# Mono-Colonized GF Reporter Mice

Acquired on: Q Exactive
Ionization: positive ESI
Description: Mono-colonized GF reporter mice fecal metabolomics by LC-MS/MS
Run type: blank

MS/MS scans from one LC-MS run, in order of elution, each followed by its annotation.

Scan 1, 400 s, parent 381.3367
55.0548 (18, C4H7+), 57.0704 (27, C4H9+), 67.0546 (15, C5H7+), 69.0702 (59, C5H9+), 71.0859 (15, C5H11+), 81.0701 (41, C6H9+), 83.0857 (36, C6H11+), 85.0649 (11, C5H9O+), 89.0598 (40), 95.0856 (69, C7H11+), 97.1013 (31, C7H13+), 107.0857 (18, C8H11+), 109.1014 (100, C8H13+), 111.0805 (13, C7H11O+), 111.1170 (19, C8H15+), 121.1014 (31), 123.1171 (43, C9H15+), 127.1233 (17), 128.1073 (55), 133.0860 (20), 133.1016 (10, C10H13+), 135.1172 (20, C10H15+), 137.0964 (23, C9H13O+), 137.1330 (17, C10H17+), 139.1121 (15, C9H15O+), 145.1340 (19), 149.1327 (17, C11H17+), 151.1484 (32, C11H19+), 163.1480 (16, C12H19+), 165.1640 (12, C12H21+), 191.1797 (14, C14H23+), 195.1234 (27), 281.2946 (17), 282.2794 (40), 363.3263 (44, C24H43O2+ loss of H2O), 364.3287 (11)
Call: The ion is C24H45O3+.

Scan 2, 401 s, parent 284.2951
55.0548 (2, C4H7+), 57.0704 (21, C4H9+), 58.0737 (2), 60.0448 (37, C2H6NO+), 69.0703 (4, C5H9+), 71.0494 (2, C4H7O+), 71.0858 (15, C5H11+), 80.9481 (5), 81.0701 (4, C6H9+), 83.0857 (3, C6H11+), 85.0650 (2, C5H9O+), 89.0598 (2), 90.9767 (2), 91.8890 (2), 95.0856 (5, C7H11+), 97.1013 (2, C7H13+), 99.0806 (3, C6H11O+), 107.0858 (2, C8H11+), 109.1015 (5, C8H13+), 121.1014 (2), 123.1170 (4, C9H15+), 127.1120 (3, C8H15O+), 135.1172 (2, C10H15+), 156.1387 (6, C9H18NO+), 163.1479 (2), 172.1696 (33, C10H22NO+), 173.1732 (4), 228.2320 (2, C14H30NO+ loss of C4H8), 284.2949 (100, C18H38NO+ precursor)
Call: The ion is C18H38NO+. May be an in-source fragment.

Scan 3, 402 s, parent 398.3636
55.0547 (16, C4H7+), 57.0704 (30, C4H9+), 67.0545 (11, C5H7+), 69.0702 (51, C5H9+), 71.0858 (19, C5H11+), 81.0701 (40, C6H9+), 83.0857 (39, C6H11+), 85.1013 (14, C6H13+), 93.0700 (8, C7H9+), 95.0856 (68, C7H11+), 97.1013 (28, C7H13+), 107.0856 (17, C8H11+), 109.1014 (100, C8H13+), 111.0806 (12, C7H11O+), 111.1170 (21, C8H15+), 117.0912 (8, C6H13O2+), 121.1014 (25), 123.1171 (46, C9H15+), 133.1016 (9, C10H13+), 135.1172 (19, C10H15+), 137.0964 (11, C9H13O+), 137.1330 (26, C10H17+), 139.1121 (8, C9H15O+), 149.1328 (18, C11H17+), 151.1119 (8, C10H15O+), 151.1483 (33, C11H19+), 163.1481 (12, C12H19+), 165.1641 (10, C12H21+), 177.1642 (9, C13H21+), 191.1798 (15, C14H23+), 199.0736 (11), 319.2997 (10, C22H39O+ loss of C2H9NO2), 345.3156 (11, C24H41O+ loss of 2 H2O + NH3), 363.3261 (52, C24H43O2+ loss of H2O + NH3), 364.3296 (19), 381.3361 (15, C24H45O3+ loss of NH3)
Call: Likely formula C24H44O3 ([M+NH4]+, ion C24H48NO3+).

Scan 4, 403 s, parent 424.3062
57.0704 (11, C4H9+), 69.0703 (9, C5H9+), 71.0859 (16, C5H11+), 149.0236 (100, C8H5O3+), 150.0269 (13), 167.0341 (21, C8H7O4+)
Call: Likely formula C24H38O5 ([M+NH4]+, ion C24H42NO5+). Class: Benzene and substituted derivatives.

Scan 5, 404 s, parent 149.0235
64.9276 (1), 65.0390 (5, C5H5+ loss of C3O3), 65.0405 (1), 67.0294 (6), 82.0527 (1), 87.0442 (1), 89.0599 (2), 91.8889 (1), 93.0335 (3, C6H5O+ loss of C2O2), 105.0703 (1), 106.9572 (1), 107.0604 (2), 108.0446 (1), 108.0556 (1), 108.0683 (2), 109.0637 (2), 109.0763 (2), 110.0714 (1), 111.0442 (2), 121.0286 (20, C7H5O2+ loss of CO), 122.0319 (1), 122.0713 (2), 123.9646 (1), 124.9682 (2), 126.0554 (1), 132.0811 (1), 133.0763 (1), 149.0235 (100, C8H5O3+ precursor)
Call: The ion is C8H5O3+. May be an in-source fragment.

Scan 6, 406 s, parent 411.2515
57.0704 (12, C4H9+), 69.0703 (6, C5H9+), 81.0702 (6, C6H9+), 83.0858 (6, C6H11+), 89.0598 (9), 91.0543 (57, C7H7+), 95.0855 (10, C7H11+), 97.1014 (5, C7H13+), 105.0700 (21, C8H9+), 107.0495 (6, C7H7O+), 109.1014 (9, C8H13+), 117.0701 (20, C9H9+), 119.0860 (5, C9H11+), 121.1017 (5), 123.1173 (5, C9H15+), 131.0859 (100, C10H11+), 132.0893 (12), 133.1015 (10, C10H13+), 135.0808 (43, C9H11O+), 136.0845 (5), 143.0861 (4, C11H11+), 145.1016 (5, C11H13+), 147.1173 (5, C11H15+), 159.1168 (7, C12H15+), 171.1173 (8, C13H15+), 173.1328 (67, C13H17+), 174.1360 (9), 181.1017 (5, C14H13+), 185.1329 (9, C14H17+), 193.1016 (9, C15H13+), 207.0812 (6, C15H11O+), 221.1326 (6, C17H17+), 231.1174 (6), 263.1794 (62, C20H23+), 264.1830 (14), 291.1755 (4, C21H23O+)
Call: Likely formula C26H34O4 ([M+H]+, ion C26H35O4+).

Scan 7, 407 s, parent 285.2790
55.0547 (6, C4H7+), 57.0340 (5, C3H5O+), 57.0704 (100, C4H9+), 59.0496 (71, C3H7O+), 60.0449 (71), 67.0546 (5, C5H7+), 68.9230 (6), 69.0703 (11, C5H9+), 71.0858 (70, C5H11+), 72.0892 (9), 80.9480 (33), 81.0701 (6, C6H9+), 82.9450 (12), 83.0858 (9, C6H11+), 85.1013 (54, C6H13+), 90.9767 (10), 91.8893 (8), 95.0856 (13, C7H11+), 97.0650 (7, C6H9O+), 97.1014 (12, C7H13+), 97.9038 (6), 107.0856 (6, C8H11+), 109.1013 (18, C8H13+), 117.0911 (10, C6H13O2+), 123.0424 (6), 123.0807 (6), 123.1171 (11, C9H15+), 133.0255 (5), 137.0964 (6), 165.1438 (6), 217.0994 (6), 233.8996 (8), 234.8881 (6), 263.8923 (5)
Call: Likely formula C18H36O2 ([M+H]+, ion C18H37O2+).

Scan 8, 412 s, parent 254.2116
55.0547 (20, C4H7+), 57.0704 (17, C4H9+), 60.0448 (10), 67.0546 (46, C5H7+), 69.0702 (42, C5H9+), 71.0859 (10, C5H11+), 79.0544 (18, C6H7+), 81.0701 (75, C6H9+), 83.0857 (31, C6H11+), 87.0441 (15, C4H7O2+), 93.0698 (24, C7H9+), 95.0856 (100, C7H11+), 97.0649 (13, C6H9O+), 97.1013 (37, C7H13+), 107.0857 (30, C8H11+), 109.1014 (68, C8H13+), 111.0806 (10, C7H11O+), 119.0857 (23, C9H11+), 121.1015 (44), 123.1170 (26, C9H15+), 133.1016 (12, C10H13+), 135.1171 (45, C10H15+), 137.0965 (19, C9H13O+), 145.1015 (11), 147.1170 (12), 149.1326 (9, C11H17+), 161.1327 (9, C12H17+ loss of C3H11NO2), 185.8894 (16), 201.1644 (24, C15H21+ loss of 2 H2O + NH3), 203.1800 (11), 212.2377 (10), 219.1746 (14, C15H23O+ loss of H2O + NH3), 221.1902 (10), 237.1849 (19, C15H25O2+ loss of NH3), 237.2216 (9), 254.2115 (23, C15H28NO2+ precursor)
Call: The ion is C15H28NO2+.

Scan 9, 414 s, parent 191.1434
67.0545 (10, C5H7+), 79.0544 (21, C6H7+), 81.0700 (28, C6H9+), 83.0493 (7, C5H7O+), 83.0856 (5, C6H11+), 91.0542 (17, C7H7+), 93.0699 (39, C7H9+ loss of C6H10O), 94.0778 (20), 95.0492 (5, C6H7O+ loss of C7H12), 95.0856 (45, C7H11+ loss of C6H8O), 97.0649 (22, C6H9O+ loss of C7H10), 98.0727 (19), 105.0700 (12, C8H9+ loss of C5H10O), 107.0856 (41, C8H11+ loss of C5H8O), 109.0649 (7, C7H9O+ loss of C6H10), 109.1013 (9, C8H13+ loss of C5H6O), 111.0806 (12, C7H11O+ loss of C6H8), 117.0700 (9, C9H9+ loss of C4H10O), 119.0493 (8, C8H7O+ loss of C5H12), 119.0857 (13, C9H11+ loss of C4H8O), 121.1013 (9), 131.0859 (46, C10H11+ loss of C3H8O), 132.0892 (5), 133.1015 (15, C10H13+ loss of C3H6O), 135.0807 (8, C9H11O+ loss of C4H8), 135.1171 (8, C10H15+ loss of C3H4O), 145.1014 (12, C11H13+ loss of C2H6O), 147.1171 (24, C11H15+ loss of C2H4O), 149.0963 (45, C10H13O+ loss of C3H6), 149.1327 (8, C11H17+ loss of C2H2O), 163.1118 (17, C11H15O+ loss of C2H4), 163.1482 (7, C12H19+ loss of CO), 173.1327 (100, C13H17+ loss of H2O), 174.1355 (14), 175.1484 (16), 191.1434 (100, C13H19O+ precursor)
Call: The ion is C13H19O+.

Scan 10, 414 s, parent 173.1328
65.0264 (3), 81.0700 (4, C6H9+ loss of C7H8), 91.0542 (11, C7H7+ loss of C6H10), 92.0369 (12), 93.0700 (4, C7H9+ loss of C6H8), 95.0856 (4, C7H11+ loss of C6H6), 100.1121 (12), 105.0700 (7, C8H9+ loss of C5H8), 111.0555 (3), 117.0700 (9, C9H9+ loss of C4H8), 119.0858 (7, C9H11+ loss of C4H6), 128.1437 (7), 131.0859 (68, C10H11+ loss of C3H6), 132.0892 (7), 133.0638 (12), 145.1014 (13, C11H13+ loss of C2H4), 173.1327 (100, C13H17+ precursor)
Call: The ion is C13H17+.

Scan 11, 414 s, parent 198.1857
55.0548 (39, C4H7+), 57.0704 (28, C4H9+), 67.0546 (14, C5H7+), 69.0702 (35, C5H9+), 71.0858 (13, C5H11+), 72.0447 (10, C3H6NO+), 81.0701 (51, C6H9+), 83.0857 (100, C6H11+), 85.0649 (10, C5H9O+), 86.0601 (57, C4H8NO+), 90.9768 (15), 93.0700 (19, C7H9+), 95.0856 (32, C7H11+), 97.0649 (30, C6H9O+), 97.1013 (64, C7H13+), 100.0758 (63, C5H10NO+ loss of C7H14), 107.0857 (32, C8H11+ loss of C4H13NO), 109.1015 (11, C8H13+ loss of C4H11NO), 111.0806 (28, C7H11O+ loss of C5H13N), 114.0916 (46, C6H12NO+ loss of C6H12), 121.1014 (32), 123.1172 (12, C9H15+ loss of C3H9NO), 125.0965 (16, C8H13O+ loss of C4H11N), 128.1073 (91, C7H14NO+ loss of C5H10), 135.1172 (14, C10H15+ loss of C2H9NO), 141.1390 (39), 142.1229 (14, C8H16NO+ loss of C4H8), 156.1384 (51, C9H18NO+ loss of C3H6), 156.1745 (10, C10H22N+ loss of C2H2O), 163.1482 (80, C12H19+ loss of H2O + NH3), 164.1520 (12), 170.1538 (10, C10H20NO+ loss of C2H4), 170.1779 (57), 172.0758 (54), 181.1589 (53, C12H21O+ loss of NH3), 198.1858 (92, C12H24NO+ precursor)
Call: The ion is C12H24NO+. May be an in-source fragment.

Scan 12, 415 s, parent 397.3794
57.0704 (14, C4H9+), 69.0703 (9, C5H9+), 71.0859 (5, C5H11+), 81.0702 (9, C6H9+), 83.0859 (9, C6H11+), 93.0701 (5, C7H9+), 95.0855 (12, C7H11+), 107.0858 (6, C8H11+), 109.1014 (12, C8H13+), 121.1014 (5), 123.1172 (7, C9H15+), 135.1174 (4, C10H15+), 137.1331 (7, C10H17+), 141.1390 (28, C8H17N2+), 142.1230 (100, C8H16NO+), 143.1264 (13), 159.1493 (35, C8H19N2O+), 199.0739 (9), 281.2953 (23, C18H37N2+), 282.2794 (65, C18H36NO+), 283.2829 (20), 299.3064 (14, C18H39N2O+ loss of C6H10O), 343.1814 (15), 363.3257 (6), 397.3792 (6, C24H49N2O2+ precursor)
Call: Likely formula C24H48N2O2 ([M+H]+, ion C24H49N2O2+). Class: Fatty Acyls.
Possible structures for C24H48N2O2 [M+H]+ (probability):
CCCCCCCCCCCCCCCC(=O)NCCNC(=O)CCCCC (in silico) (0.13)
none of these (0.87)

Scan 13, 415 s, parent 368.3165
55.0547 (15, C4H7+), 57.0704 (20, C4H9+), 67.0546 (41, C5H7+), 69.0702 (17, C5H9+), 81.0701 (100, C6H9+), 82.0734 (9), 83.0857 (32, C6H11+), 85.0649 (13, C5H9O+), 93.0698 (13, C7H9+), 95.0856 (64, C7H11+), 97.0649 (10, C6H9O+), 97.1012 (29, C7H13+), 105.0701 (7, C8H9+), 107.0856 (9, C8H11+), 109.1014 (55, C8H13+), 111.0806 (9, C7H11O+), 111.1170 (8, C8H15+), 119.0857 (20, C9H11+), 121.1014 (16), 123.0808 (10, C8H11O+), 123.1171 (58, C9H15+), 133.1015 (14, C10H13+), 135.1172 (11, C10H15+), 137.0965 (11, C9H13O+), 140.1439 (19, C9H18N+), 147.1168 (11, C11H15+), 151.1481 (9, C11H19+), 158.1539 (7, C9H20NO+), 175.1484 (61, C13H19+), 193.1591 (30, C13H21O+), 211.1695 (9, C13H23O2+), 228.1957 (48, C13H26NO2+), 229.1994 (8), 350.3058 (56, C22H40NO2+ loss of H2O), 351.3088 (13), 368.3167 (17, C22H42NO3+ precursor)
Call: The ion is C22H42NO3+.

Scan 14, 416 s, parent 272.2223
55.0547 (26, C4H7+), 57.0703 (41, C4H9+), 67.0546 (30, C5H7+), 69.0702 (76, C5H9+), 71.0859 (42, C5H11+), 81.0700 (52, C6H9+), 83.0857 (68, C6H11+), 91.8883 (15), 95.0856 (100, C7H11+), 97.1014 (52, C7H13+), 107.0857 (33, C8H11+), 109.1014 (67, C8H13+), 111.0442 (32, C6H7O2+), 111.0806 (22, C7H11O+), 111.1169 (37, C8H15+), 121.1014 (86), 123.0808 (19, C8H11O+), 123.1168 (18, C9H15+), 131.0862 (13, C10H11+), 133.1018 (18, C10H13+), 135.1172 (56, C10H15+), 145.1013 (15, C11H13+), 148.9746 (13), 149.1328 (25, C11H17+), 161.1327 (15, C12H17+), 184.8894 (19), 191.1799 (54, C14H23+ loss of CH7NO3), 192.1833 (18), 201.1640 (14, C15H21+ loss of H9NO3), 209.1906 (93, C14H25O+ loss of CH5NO2), 210.1937 (13), 226.2170 (15, C14H28NO+ loss of CH2O2), 237.1851 (26, C15H25O2+ loss of H2O + NH3), 241.8158 (14), 254.2119 (30, C15H28NO2+ loss of H2O), 254.2480 (14)
Call: The ion is C15H30NO3+.

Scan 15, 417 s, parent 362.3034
57.0704 (17, C4H9+), 59.0496 (13, C3H7O+), 67.0546 (4, C5H7+), 69.0703 (6, C5H9+), 71.0858 (15, C5H11+), 81.0700 (10, C6H9+), 83.0857 (5, C6H11+), 85.1013 (9, C6H13+), 87.0442 (21, C4H7O2+), 89.0598 (100), 90.9767 (34), 91.8895 (5), 93.0699 (5, C7H9+), 95.0854 (11, C7H11+), 103.0755 (17, C5H11O2+), 107.0704 (6), 107.0856 (6, C8H11+), 109.1013 (10, C8H13+), 111.1169 (4, C8H15+), 121.1014 (7), 123.1171 (9, C9H15+), 131.0706 (11), 133.0862 (20), 133.1016 (5, C10H13+), 149.1326 (7, C11H17+), 151.0967 (98), 158.9640 (13), 163.1479 (5, C12H19+), 165.1124 (12), 226.9520 (5), 313.2896 (5), 362.3033 (46, C21H41NNaO2+ precursor)
Call: The ion is C21H41NNaO2+. Another ion of the same compound would help confirm this.

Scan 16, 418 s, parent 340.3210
55.0548 (24, C4H7+), 57.0704 (40, C4H9+), 62.9904 (11), 67.0546 (31, C5H7+), 69.0702 (97, C5H9+), 71.0858 (38, C5H11+), 81.0700 (72, C6H9+), 83.0857 (87, C6H11+), 85.0761 (60), 85.1015 (18, C6H13+), 91.8877 (11), 93.0701 (12, C7H9+), 95.0856 (100, C7H11+), 96.0890 (11), 97.0652 (16, C6H9O+), 97.1013 (80, C7H13+), 107.0859 (18, C8H11+), 109.1014 (74, C8H13+), 111.0807 (13, C7H11O+), 111.1171 (37, C8H15+), 119.0860 (14, C9H11+), 121.1015 (18), 123.1171 (36, C9H15+), 125.0969 (12, C8H13O+), 125.1331 (12, C9H17+), 133.1017 (15, C10H13+), 135.1175 (19, C10H15+), 137.1330 (25, C10H17+), 147.1174 (14, C11H15+), 149.1331 (24, C11H17+), 151.1485 (14, C11H19+), 175.1485 (25, C13H19+), 177.1646 (15, C13H21+), 193.1598 (18), 228.1963 (16, C13H26NO2+), 305.2859 (11)
Call: The ion is C21H42NO2+.

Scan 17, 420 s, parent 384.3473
55.0547 (15, C4H7+), 57.0704 (30, C4H9+), 67.0546 (13, C5H7+), 69.0702 (38, C5H9+), 71.0858 (22, C5H11+), 81.0701 (29, C6H9+), 83.0857 (47, C6H11+), 85.1013 (12, C6H13+), 86.0602 (5, C4H8NO+), 93.0699 (8, C7H9+), 95.0856 (31, C7H11+), 97.0649 (11, C6H9O+), 97.1013 (44, C7H13+), 100.0757 (12, C5H10NO+), 107.0857 (12, C8H11+), 109.1013 (21, C8H13+), 111.0806 (12, C7H11O+), 111.1170 (22, C8H15+), 114.0915 (16, C6H12NO+), 121.1014 (17), 123.1170 (11, C9H15+), 125.0963 (8, C8H13O+), 125.1328 (6, C9H17+), 128.1072 (11, C7H14NO+), 135.1171 (25, C10H15+), 139.1121 (7, C9H15O+), 142.1229 (6, C8H16NO+), 149.1327 (15, C11H17+), 163.1482 (10, C12H19+), 177.1641 (5, C13H21+), 303.3046 (26, C22H39+ loss of CH7NO3), 304.3080 (7), 321.3152 (35, C22H41O+ loss of CH5NO2), 322.3186 (9), 338.3418 (100, C22H44NO+ loss of CH2O2), 339.3452 (30)
Call: Likely formula C23H45NO3 ([M+H]+, ion C23H46NO3+).

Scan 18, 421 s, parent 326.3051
57.0704 (13, C4H9+), 67.0545 (4, C5H7+), 69.0702 (8, C5H9+), 71.0858 (10, C5H11+), 81.0700 (7, C6H9+), 83.0856 (10, C6H11+), 85.1014 (8, C6H13+), 88.0758 (100, C4H10NO+), 89.0789 (5), 90.9767 (18), 95.0856 (11, C7H11+), 97.1012 (6, C7H13+), 109.1013 (7, C8H13+), 326.3053 (46, C20H40NO2+ precursor)
Call: The ion is C20H40NO2+.
